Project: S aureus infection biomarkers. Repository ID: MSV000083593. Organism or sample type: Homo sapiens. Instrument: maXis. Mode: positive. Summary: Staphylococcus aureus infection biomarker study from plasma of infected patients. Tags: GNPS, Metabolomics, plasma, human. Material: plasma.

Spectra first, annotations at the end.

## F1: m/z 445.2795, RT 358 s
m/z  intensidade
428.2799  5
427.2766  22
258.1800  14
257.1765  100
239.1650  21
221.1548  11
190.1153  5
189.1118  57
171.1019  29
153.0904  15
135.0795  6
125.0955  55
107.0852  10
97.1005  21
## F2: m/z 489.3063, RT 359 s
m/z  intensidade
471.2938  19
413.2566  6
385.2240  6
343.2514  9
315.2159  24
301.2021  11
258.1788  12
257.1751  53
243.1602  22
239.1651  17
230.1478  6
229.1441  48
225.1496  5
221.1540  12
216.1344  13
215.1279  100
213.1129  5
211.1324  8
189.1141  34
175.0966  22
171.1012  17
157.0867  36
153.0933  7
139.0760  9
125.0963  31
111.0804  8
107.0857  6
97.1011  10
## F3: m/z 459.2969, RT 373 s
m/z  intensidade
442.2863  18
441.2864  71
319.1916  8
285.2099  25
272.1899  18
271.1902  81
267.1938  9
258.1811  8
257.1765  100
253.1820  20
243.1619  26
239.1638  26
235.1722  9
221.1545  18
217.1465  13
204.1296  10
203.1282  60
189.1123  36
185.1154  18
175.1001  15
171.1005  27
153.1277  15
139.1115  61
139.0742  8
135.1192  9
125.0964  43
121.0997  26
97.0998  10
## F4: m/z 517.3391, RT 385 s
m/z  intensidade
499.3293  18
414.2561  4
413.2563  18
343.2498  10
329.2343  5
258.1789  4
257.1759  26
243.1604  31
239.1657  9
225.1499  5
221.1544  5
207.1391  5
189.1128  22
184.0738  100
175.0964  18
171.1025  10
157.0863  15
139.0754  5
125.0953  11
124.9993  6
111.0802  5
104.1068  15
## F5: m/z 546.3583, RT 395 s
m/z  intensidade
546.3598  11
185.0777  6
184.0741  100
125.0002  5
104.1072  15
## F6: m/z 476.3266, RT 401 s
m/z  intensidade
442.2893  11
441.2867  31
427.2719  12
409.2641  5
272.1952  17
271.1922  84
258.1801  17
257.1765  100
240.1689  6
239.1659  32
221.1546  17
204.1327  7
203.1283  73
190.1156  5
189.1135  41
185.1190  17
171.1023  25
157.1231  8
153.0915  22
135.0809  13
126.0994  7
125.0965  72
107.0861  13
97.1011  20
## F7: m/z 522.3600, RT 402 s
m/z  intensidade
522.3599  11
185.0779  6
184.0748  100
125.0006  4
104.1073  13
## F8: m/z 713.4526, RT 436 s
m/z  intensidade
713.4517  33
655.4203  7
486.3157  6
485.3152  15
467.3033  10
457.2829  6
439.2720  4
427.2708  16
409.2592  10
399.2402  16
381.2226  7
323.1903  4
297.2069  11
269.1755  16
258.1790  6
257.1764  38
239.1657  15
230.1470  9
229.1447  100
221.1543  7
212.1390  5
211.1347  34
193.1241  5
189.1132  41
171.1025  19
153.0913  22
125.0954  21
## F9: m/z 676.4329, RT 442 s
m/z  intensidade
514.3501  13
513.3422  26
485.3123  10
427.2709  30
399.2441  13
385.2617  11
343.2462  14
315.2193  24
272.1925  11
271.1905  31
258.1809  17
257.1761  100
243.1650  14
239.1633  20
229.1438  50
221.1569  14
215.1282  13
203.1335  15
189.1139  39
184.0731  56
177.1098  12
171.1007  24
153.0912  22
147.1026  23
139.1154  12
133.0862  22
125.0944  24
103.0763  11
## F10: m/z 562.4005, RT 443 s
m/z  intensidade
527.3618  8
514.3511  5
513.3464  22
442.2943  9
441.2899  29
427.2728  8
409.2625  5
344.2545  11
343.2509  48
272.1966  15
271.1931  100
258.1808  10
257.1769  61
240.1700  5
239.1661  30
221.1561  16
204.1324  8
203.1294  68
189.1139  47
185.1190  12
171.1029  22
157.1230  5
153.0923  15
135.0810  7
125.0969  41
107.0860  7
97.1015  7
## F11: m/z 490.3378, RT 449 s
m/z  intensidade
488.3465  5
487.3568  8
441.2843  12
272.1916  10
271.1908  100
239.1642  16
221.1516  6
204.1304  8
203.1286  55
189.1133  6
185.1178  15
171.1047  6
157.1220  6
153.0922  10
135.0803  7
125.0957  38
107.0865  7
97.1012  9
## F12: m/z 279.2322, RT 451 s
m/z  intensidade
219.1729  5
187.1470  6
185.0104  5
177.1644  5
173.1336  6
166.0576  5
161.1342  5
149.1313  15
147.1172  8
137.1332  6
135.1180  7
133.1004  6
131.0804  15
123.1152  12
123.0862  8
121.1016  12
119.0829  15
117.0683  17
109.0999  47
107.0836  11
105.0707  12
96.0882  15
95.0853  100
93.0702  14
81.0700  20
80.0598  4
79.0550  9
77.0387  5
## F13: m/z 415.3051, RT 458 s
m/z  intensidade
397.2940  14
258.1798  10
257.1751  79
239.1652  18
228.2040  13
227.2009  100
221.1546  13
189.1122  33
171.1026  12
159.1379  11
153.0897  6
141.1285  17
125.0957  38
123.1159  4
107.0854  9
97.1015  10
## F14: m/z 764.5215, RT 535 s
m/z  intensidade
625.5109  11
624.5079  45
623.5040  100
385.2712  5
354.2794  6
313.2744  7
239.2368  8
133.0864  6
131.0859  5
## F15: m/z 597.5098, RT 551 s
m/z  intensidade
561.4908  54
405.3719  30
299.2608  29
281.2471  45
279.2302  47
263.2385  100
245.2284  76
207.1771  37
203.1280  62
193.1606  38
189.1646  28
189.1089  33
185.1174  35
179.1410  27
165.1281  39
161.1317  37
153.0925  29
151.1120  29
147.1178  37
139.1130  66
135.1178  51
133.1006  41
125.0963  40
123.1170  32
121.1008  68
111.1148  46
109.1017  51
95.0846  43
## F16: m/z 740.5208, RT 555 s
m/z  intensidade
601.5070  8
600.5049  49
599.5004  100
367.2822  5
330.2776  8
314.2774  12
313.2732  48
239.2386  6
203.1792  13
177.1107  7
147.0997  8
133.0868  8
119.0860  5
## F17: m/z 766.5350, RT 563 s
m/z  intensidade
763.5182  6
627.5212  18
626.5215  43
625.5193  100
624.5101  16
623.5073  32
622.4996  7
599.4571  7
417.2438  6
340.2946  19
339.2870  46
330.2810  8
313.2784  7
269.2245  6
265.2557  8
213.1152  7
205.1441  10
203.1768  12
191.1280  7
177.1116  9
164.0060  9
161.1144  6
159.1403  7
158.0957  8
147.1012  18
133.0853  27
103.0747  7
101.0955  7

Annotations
F1 (445.2795): Likely formula C23H40O8 ([M+H]+, ion C23H41O8+). Confidence 0.97.
Peak assignments: 97.1005 C7H13+ | 107.0852 C8H11+ | 125.0955 C8H13O+ | 135.0795 C9H11O+ | 153.0904 C9H13O2+ | 171.1019 C9H15O3+ | 189.1118 C9H17O4+ | 221.1548 C14H21O2+ | 239.1650 C14H23O3+ | 257.1765 C14H25O4+
Structure candidates for C23H40O8 [M+H]+, most likely first: 0.14 CC(C)(COC(=O)CCCCCCCC(=O)O)COC(=O)CCCCCCCC(=O)O (in silico) | 0.04 O=C(O)CCCCCCCC(=O)OCCCCCOC(=O)CCCCCCCC(=O)O (in silico) | 0.82 none of these
F2 (489.3063): Likely formula C25H44O9 ([M+H]+, ion C25H45O9+). Confidence 0.90.
Peak assignments: 97.1011 C7H13+ | 107.0857 C8H11+ | 111.0804 C7H11O+ | 125.0963 C8H13O+ | 139.0760 C8H11O2+ | 157.0867 C8H13O3+ | 171.1012 C9H15O3+ | 175.0966 C8H15O4+ | 211.1324 C12H19O3+ | 213.1129 C11H17O4+ | 215.1279 C11H19O4+ | 221.1540 C14H21O2+ | 225.1496 C13H21O3+ | 229.1441 C12H21O4+ | 239.1651 C14H23O3+ | 243.1602 C13H23O4+ | 257.1751 C14H25O4+ | 301.2021 C16H29O5+ | 315.2159 C17H31O5+ | 385.2240 C20H33O7+ | 413.2566 C22H37O7+ loss of C3H8O2 | 471.2938 C25H43O8+ loss of H2O
F3 (459.2969): Likely formula C24H42O8 ([M+H]+, ion C24H43O8+).
Peak assignments: 97.0998 C7H13+ | 121.0997 C9H13+ | 125.0964 C8H13O+ | 139.0742 C8H11O2+ | 139.1115 C9H15O+ | 153.1277 C10H17O+ | 171.1005 C9H15O3+ | 185.1154 C10H17O3+ | 189.1123 C9H17O4+ | 203.1282 C10H19O4+ | 221.1545 C14H21O2+ | 239.1638 C14H23O3+ | 257.1765 C14H25O4+ | 267.1938 C16H27O3+ | 271.1902 C15H27O4+ | 441.2864 C24H41O7+ loss of H2O
Structure candidates for C24H42O8 [M+H]+, most likely first: 0.19 COC(=O)CCCCCCCC(=O)OCC(C)(C)COC(=O)CCCCCCCC(=O)O (in silico) | 0.81 none of these
F4 (517.3391): Likely formula C26H49N2O6P ([M+H]+, ion C26H50N2O6P+).
Peak assignments: 104.1068 C5H14NO+ | 111.0802 C7H11O+ | 125.0953 C8H13O+ | 139.0754 C8H11O2+ | 157.0863 C8H13O3+ | 207.1391 C13H19O2+ | 221.1544 C14H21O2+ | 413.2563 C21H38N2O4P+ | 499.3293 C26H48N2O5P+ loss of H2O
F5 (546.3583): Ion formula C28H53NO7P+; adduct and structure open. Likely class: Glycerophospholipids.
Peak assignments: 104.1072 C5H14NO+ | 125.0002 C2H6O4P+
F6 (476.3266): Ion formula C24H46NO8+; adduct and structure open. Likely class: Fatty Acyls. Confidence 1.00.
Peak assignments: 97.1011 C7H13+ | 107.0861 C8H11+ | 125.0965 C8H13O+ | 135.0809 C9H11O+ | 153.0915 C9H13O2+ | 157.1231 C9H17O2+ | 171.1023 C9H15O3+ | 203.1283 C10H19O4+ | 221.1546 C14H21O2+ | 271.1922 C15H27O4+ | 427.2719 C23H39O7+ loss of CH7NO | 441.2867 C24H41O7+ loss of H2O + NH3
F7 (522.3600): Lipid LPC 18:1 (C26H52NO7P, [M+H]+), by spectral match. Belongs to lysophosphatidylcholine.
Peak assignments: 104.1073 C5H14NO+ | 125.0006 C2H6O4P+
F8 (713.4526): Unassigned.
F9 (676.4329): Level 3: PC O-30:8 | C38H62NO7P | [M+H]+.
Peak assignments: 103.0763 C5H11O2+ | 125.0944 C8H13O+ | 147.1026 C7H15O3+ | 153.0912 C9H13O2+ | 171.1007 C9H15O3+ | 215.1282 C11H19O4+ | 229.1438 C12H21O4+ | 239.1633 C14H23O3+ | 271.1905 C15H27O4+
F10 (562.4005): Ion formula C29H56NO9+; adduct and structure open. Likely class: Fatty Acyls.
Peak assignments: 97.1015 C7H13+ | 107.0860 C8H11+ | 125.0969 C8H13O+ | 135.0810 C9H11O+ | 153.0923 C9H13O2+ | 157.1230 C9H17O2+ | 527.3618 C29H51O8+ loss of H2O + NH3
F11 (490.3378): Likely formula C25H44O8 ([M+NH4]+, ion C25H48NO8+). Likely class: Fatty Acyls.
Peak assignments: 97.1012 C7H13+ | 107.0865 C8H11+ | 125.0957 C8H13O+ | 135.0803 C9H11O+ | 153.0922 C9H13O2+ | 157.1220 C9H17O2+ | 185.1178 C10H17O3+ | 203.1286 C10H19O4+ | 221.1516 C14H21O2+ | 239.1642 C14H23O3+ | 271.1908 C15H27O4+ | 441.2843 C24H41O7+ loss of CH7NO
Structure candidates for C25H44O8 [M+NH4]+, most likely first: 0.17 COC(=O)CCCCCCCC(=O)OCC(C)(C)COC(=O)CCCCCCCC(=O)OC (in silico) | 0.83 none of these
F12 (279.2322): Ion formula C18H31O2+; adduct and structure open. Likely class: Fatty Acyls. Confidence 1.00.
Peak assignments: 77.0387 C6H5+ | 79.0550 C6H7+ | 81.0700 C6H9+ | 93.0702 C7H9+ | 95.0853 C7H11+ | 105.0707 C8H9+ | 107.0836 C8H11+ | 109.0999 C8H13+ | 117.0683 C9H9+ | 121.1016 C9H13+ | 123.1152 C9H15+ | 133.1004 C10H13+ | 135.1180 C10H15+ | 137.1332 C10H17+ | 147.1172 C11H15+ | 149.1313 C11H17+ | 177.1644 C13H21+ | 219.1729 C15H23O+ loss of C3H8O
F13 (415.3051): Likely formula C23H42O6 ([M+H]+, ion C23H43O6+). Likely class: Fatty Acyls. Confidence 0.99.
Peak assignments: 97.1015 C7H13+ | 107.0854 C8H11+ | 123.1159 C9H15+ | 125.0957 C8H13O+ | 141.1285 C9H17O+ | 153.0897 C9H13O2+ | 159.1379 C9H19O2+ | 171.1026 C9H15O3+ | 189.1122 C9H17O4+ | 221.1546 C14H21O2+ | 227.2009 C14H27O2+ | 239.1652 C14H23O3+ | 257.1751 C14H25O4+ | 397.2940 C23H41O5+ loss of H2O
Structure candidates for C23H42O6 [M+H]+, most likely first: 0.15 CCCCCCCCC(=O)OCC(C)(C)COC(=O)CCCCCCCC(=O)O (in silico) | 0.05 CC(CC(=O)OCC(C)(C)COC(=O)CC(C)CC(C)(C)C(=O)O)CC(C)(C)C (in silico) | 0.80 none of these
F14 (764.5215): Level 3: PE 38:6 | C43H74NO8P | [M+H]+.
Peak assignments: 131.0859 C10H11+ | 239.2368 C16H31O+ | 313.2744 C19H37O3+ | 623.5040 C41H67O4+
F15 (597.5098): Ion formula C36H69O6+; adduct and structure open. Confidence 0.91.
Peak assignments: 95.0846 C7H11+ | 109.1017 C8H13+ | 111.1148 C8H15+ | 121.1008 C9H13+ | 123.1170 C9H15+ | 125.0963 C8H13O+ | 133.1006 C10H13+ | 135.1178 C10H15+ | 139.1130 C9H15O+ | 147.1178 C11H15+ | 151.1120 C10H15O+ | 161.1317 C12H17+ | 165.1281 C11H17O+ | 179.1410 C12H19O+ | 185.1174 C10H17O3+ | 189.1646 C14H21+ | 203.1280 C10H19O4+ | 263.2385 C18H31O+ | 279.2302 C18H31O2+ | 281.2471 C18H33O2+ | 405.3719 C27H49O2+ | 561.4908 C36H65O4+ loss of 2 H2O
F16 (740.5208): [M+H]+ of PE 36:4, C41H74NO8P (rule-based lipid annotation). Sum composition; the individual chains are not resolved.
Peak assignments: 119.0860 C9H11+ | 147.0997 C7H15O3+ | 203.1792 C15H23+ | 239.2386 C16H31O+ | 313.2732 C19H37O3+ | 330.2776 C22H36NO+ | 367.2822 C22H39O4+ | 599.5004 C39H67O4+
F17 (766.5350): PE 38:5, C43H76NO8P, [M+H]+; phosphatidylethanolamine by its class-specific fragments.
Peak assignments: 101.0955 C6H13O+ | 103.0747 C5H11O2+ | 147.1012 C7H15O3+ | 158.0957 C11H12N+ | 191.1280 C9H19O4+ | 203.1768 C15H23+ | 205.1441 C10H21O4+ | 269.2245 C20H29+ | 330.2810 C22H36NO+ | 339.2870 C21H39O3+ | 625.5193 C41H69O4+
